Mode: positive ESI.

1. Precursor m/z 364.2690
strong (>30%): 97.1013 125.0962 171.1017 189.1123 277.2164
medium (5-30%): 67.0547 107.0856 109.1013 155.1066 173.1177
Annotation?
Ion C18H38NO6+, likely [M+NH4]+ of C18H34O6; structure open. RT = 8.7 min

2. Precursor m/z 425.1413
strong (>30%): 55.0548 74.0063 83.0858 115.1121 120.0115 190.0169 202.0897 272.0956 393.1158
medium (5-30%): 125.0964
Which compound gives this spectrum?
Ion C16H29N2O7S2+, likely [M+H]+ of C16H28N2O7S2; structure open. RT = 6.8 min

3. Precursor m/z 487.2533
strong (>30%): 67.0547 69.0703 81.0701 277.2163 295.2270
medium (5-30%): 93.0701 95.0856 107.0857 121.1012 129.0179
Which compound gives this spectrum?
Ion formula C24H39O10+; adduct and structure open. RT = 8.4 min

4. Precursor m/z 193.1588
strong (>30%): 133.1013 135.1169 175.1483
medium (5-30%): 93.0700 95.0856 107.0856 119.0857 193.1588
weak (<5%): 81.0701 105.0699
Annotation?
Ion C13H21O+, likely [M+H]+ of C13H20O; structure open. RT = 7.3 min.
Possible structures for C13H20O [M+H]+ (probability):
  0.10 Ionone, CC(=O)C=CC1C(C)=CCCC1(C)C
  0.05 1-(3-methyl-6-prop-1-en-2-ylcyclohex-2-en-1-yl)propan-2-one, C=C(C)C1CCC(C)=CC1CC(C)=O
  0.04 pseudoionone, CC(=O)C=CC=C(C)CCC=C(C)C
  0.81 other

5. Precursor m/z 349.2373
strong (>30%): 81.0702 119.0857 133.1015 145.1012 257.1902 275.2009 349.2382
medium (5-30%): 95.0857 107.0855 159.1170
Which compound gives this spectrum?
Ion formula C21H33O4+; adduct and structure open. RT = 7.3 min

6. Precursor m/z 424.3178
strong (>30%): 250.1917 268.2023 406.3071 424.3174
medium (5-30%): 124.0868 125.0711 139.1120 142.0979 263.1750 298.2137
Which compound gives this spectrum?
Tentative composition C23H42N3O4+. RT = 7.2 min

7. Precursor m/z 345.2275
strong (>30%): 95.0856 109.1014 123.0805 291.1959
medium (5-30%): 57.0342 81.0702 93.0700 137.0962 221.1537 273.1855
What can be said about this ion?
Ion formula C18H33O6+; adduct and structure open. This ion alone may not settle the call. RT = 7.1 min

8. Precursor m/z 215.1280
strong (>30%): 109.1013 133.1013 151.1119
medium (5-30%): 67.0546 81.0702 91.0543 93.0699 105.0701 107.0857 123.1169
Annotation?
Ion C11H19O4+, likely [M+H]+ of C11H18O4; structure open. RT = 7.4 min

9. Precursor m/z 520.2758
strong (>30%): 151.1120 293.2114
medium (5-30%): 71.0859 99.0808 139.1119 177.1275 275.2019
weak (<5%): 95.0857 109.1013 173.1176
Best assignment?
Ion C24H42NO11+, likely [M+NH4]+ of C24H38O11; structure open. RT = 8.5 min

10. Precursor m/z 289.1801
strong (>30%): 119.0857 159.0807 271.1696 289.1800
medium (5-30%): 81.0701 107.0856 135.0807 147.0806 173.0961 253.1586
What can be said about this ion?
Ion formula C18H25O3+; adduct and structure open. RT = 7.3 min

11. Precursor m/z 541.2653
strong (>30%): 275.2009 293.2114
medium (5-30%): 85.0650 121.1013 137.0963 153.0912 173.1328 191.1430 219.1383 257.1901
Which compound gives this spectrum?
Ion formula C27H41O11+; adduct and structure open. RT = 7.6 min

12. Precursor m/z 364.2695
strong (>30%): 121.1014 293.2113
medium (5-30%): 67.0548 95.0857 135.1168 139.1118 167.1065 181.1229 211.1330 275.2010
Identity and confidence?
Ion C18H38NO6+, likely [M+NH4]+ of C18H34O6; structure open. RT = 8.3 min

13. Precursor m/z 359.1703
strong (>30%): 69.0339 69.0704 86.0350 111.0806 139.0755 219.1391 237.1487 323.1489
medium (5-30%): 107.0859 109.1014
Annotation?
Ion C17H27O8+, likely [M+H]+ of C17H26O8; structure open. RT = 6.8 min

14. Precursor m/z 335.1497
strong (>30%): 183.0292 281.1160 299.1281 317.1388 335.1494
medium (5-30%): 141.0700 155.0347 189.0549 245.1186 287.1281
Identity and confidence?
Ion C18H23O6+, likely [M+H]+ of C18H22O6; structure open. RT = 8.5 min.
Possible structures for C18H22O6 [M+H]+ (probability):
  0.39 Tetrodecamycin, C=C1OC(=O)C2=C1OC1C(O)C3(O)CCCCC3C(C)(C2=O)C1C
  0.61 other

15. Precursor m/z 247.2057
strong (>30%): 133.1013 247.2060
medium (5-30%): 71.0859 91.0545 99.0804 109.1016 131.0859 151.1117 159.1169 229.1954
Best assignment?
Ion formula C17H27O+; adduct and structure open. RT = 9.0 min

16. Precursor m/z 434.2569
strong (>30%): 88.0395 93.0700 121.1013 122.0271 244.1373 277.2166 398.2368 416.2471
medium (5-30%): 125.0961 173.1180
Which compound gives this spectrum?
Ion C21H40NO6S+, likely [M+H]+ of C21H39NO6S; structure open. RT = 7.1 min

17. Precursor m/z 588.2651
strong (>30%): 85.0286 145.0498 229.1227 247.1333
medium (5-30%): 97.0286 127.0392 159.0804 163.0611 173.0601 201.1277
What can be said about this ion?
Ion C27H42NO13+, likely [M+NH4]+ of C27H38O13; structure open. RT = 7.0 min

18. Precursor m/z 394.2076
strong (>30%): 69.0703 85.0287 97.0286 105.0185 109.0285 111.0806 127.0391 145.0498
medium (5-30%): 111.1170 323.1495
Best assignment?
Ion C17H32NO9+, likely [M+NH4]+ of C17H28O9; structure open. RT = 6.8 min.
Possible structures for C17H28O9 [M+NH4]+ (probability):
  0.14 C=CCCCCCCOC1OC(COC(=O)CC(=O)O)C(O)C(O)C1O (in silico)
  0.86 other

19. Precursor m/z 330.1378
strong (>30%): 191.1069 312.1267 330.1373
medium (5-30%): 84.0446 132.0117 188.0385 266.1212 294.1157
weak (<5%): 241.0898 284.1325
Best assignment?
Ion formula C15H24NO5S+; adduct and structure open. RT = 7.1 min

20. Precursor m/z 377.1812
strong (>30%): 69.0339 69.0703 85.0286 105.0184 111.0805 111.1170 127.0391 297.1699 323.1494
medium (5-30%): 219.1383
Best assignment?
Tentative composition C17H29O9+. RT = 6.9 min

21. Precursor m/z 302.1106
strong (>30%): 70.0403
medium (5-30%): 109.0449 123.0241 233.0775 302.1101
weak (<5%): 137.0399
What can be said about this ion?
Level 2: flutriafol | C16H13F2N3O | [M+H]+ | OC(Cn1cncn1)(c1ccc(F)cc1)c1ccccc1F Stereochemistry is not determined. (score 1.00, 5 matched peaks). RT = 8.3 min

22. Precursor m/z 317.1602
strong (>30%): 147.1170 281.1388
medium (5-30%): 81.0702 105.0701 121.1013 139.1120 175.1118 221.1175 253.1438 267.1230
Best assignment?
Ion C15H25O7+, likely [M+H]+ of C15H24O7; structure open. RT = 6.9 min

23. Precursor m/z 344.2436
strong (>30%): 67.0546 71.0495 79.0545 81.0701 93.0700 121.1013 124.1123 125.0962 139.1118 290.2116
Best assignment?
Tentative composition C18H34NO5+. This ion alone may not settle the call. RT = 8.9 min

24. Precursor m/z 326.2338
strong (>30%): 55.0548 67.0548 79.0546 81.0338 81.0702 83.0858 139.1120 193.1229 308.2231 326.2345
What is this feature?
Tentative composition C18H32NO4+. RT = 8.4 min

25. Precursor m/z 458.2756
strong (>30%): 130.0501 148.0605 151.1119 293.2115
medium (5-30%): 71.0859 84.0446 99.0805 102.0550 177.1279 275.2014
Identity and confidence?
Ion C23H40NO8+, likely [M+H]+ of C23H39NO8; structure open. RT = 7.4 min

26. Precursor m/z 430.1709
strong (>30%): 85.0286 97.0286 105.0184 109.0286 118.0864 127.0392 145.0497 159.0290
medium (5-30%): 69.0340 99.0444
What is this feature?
Ion formula C19H28NO10+; adduct and structure open. RT = 6.8 min

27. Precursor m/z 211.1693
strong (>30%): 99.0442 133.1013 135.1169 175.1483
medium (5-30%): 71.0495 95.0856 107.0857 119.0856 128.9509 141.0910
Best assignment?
Ion C13H23O2+, likely [M+H]+ of C13H22O2; structure open. RT = 7.3 min

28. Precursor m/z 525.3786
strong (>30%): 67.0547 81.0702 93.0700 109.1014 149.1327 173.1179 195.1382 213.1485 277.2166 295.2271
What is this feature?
Ion formula C30H53O7+; adduct and structure open. This ion alone may not settle the call. RT = 8.2 min

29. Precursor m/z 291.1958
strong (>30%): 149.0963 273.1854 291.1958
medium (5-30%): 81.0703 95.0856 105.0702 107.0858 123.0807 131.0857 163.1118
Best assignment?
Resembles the [M+H]+ spectrum of 8-[3-oxo-2-[(E)-pent-2-enyl]cyclopenten-1-yl]octanoic acid (CCC=CCC1=C(CCCCCCCC(=O)O)CCC1=O, m/z 293.2111); the precursor differs by -H2. (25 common, 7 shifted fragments) That gives C18H26O3 ([M+H]+). The link is tentative. RT = 7.1 min

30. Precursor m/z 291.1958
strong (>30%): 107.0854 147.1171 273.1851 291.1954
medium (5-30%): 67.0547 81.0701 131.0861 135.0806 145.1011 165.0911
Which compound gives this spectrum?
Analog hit: FA 18:4;O | [M+H-H2O]+ | delta +15.9949 | +O. (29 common, 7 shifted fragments) That gives C18H27O3+. Suggests an extra oxygen (hydroxylated or oxidized form). The scaffold is a hypothesis. RT = 7.5 min

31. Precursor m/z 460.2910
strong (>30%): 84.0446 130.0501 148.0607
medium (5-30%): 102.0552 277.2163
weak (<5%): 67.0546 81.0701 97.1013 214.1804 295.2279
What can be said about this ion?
Ion C23H42NO8+, likely [M+H]+ of C23H41NO8; structure open. RT = 7.2 min

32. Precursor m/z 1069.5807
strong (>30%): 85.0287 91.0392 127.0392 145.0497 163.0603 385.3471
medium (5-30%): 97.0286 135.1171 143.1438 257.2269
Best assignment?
Ion formula C51H89O23+; adduct and structure open. RT = 7.6 min

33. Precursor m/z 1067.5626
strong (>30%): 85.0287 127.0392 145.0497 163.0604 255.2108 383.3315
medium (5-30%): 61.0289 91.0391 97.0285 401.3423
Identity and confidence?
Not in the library, but it fragments like Mogroside IV-A (CC(CCC(OC1OC(COC2OC(CO)C(O)C(O)C2O)C(O)C(O)C1O)C(C)(C)O)C1CCC2(C)C3CC=C4C(CCC(OC5OC(COC6OC(CO)C(O)C(O)C6O)C(O)C(O)C5O)C4(C)C)C3(C)C(O)CC12C) offset by -58.0419 = -C3H6O. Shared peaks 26, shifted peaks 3. So [M+H]+ of C51H86O23. Treat the relationship as a lead only. RT = 7.5 min

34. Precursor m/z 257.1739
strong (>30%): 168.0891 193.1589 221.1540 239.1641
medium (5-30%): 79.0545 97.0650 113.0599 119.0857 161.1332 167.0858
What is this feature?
Ion C14H25O4+, likely [M+H]+ of C14H24O4; structure open. RT = 6.7 min

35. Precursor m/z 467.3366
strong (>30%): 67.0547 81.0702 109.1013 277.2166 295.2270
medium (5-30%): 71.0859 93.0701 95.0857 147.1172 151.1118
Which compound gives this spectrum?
Tentative composition C27H47O6+. RT = 8.2 min

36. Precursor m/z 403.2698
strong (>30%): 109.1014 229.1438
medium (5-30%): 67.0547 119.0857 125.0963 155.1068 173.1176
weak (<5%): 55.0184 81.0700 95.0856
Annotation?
Tentative composition C21H39O7+. RT = 9.1 min

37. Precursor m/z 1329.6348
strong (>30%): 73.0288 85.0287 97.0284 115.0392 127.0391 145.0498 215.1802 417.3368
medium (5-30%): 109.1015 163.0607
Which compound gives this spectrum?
Ion C61H101O31+, likely [M+H]+ of C61H100O31; structure open. RT = 6.8 min

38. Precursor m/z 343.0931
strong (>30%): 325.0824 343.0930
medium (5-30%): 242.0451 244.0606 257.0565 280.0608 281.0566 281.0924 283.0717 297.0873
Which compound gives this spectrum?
Ion C17H15N2O6+, likely [M+H]+ of C17H14N2O6; structure open. RT = 7.1 min

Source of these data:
Mass spectrometer: Q Exactive
Study design: Common burger ingredients and whole burgers were extracted and profiled by untargeted LC-MS/MS to characterize the food metabolome of a typical human diet. Food types are compared, and two methanol-water ratios were used for some ingredients.
Extract: methanol-water 1:1
Material: Tomato
Method: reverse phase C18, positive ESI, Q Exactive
Project: Burger ingredients common human diet
Keywords: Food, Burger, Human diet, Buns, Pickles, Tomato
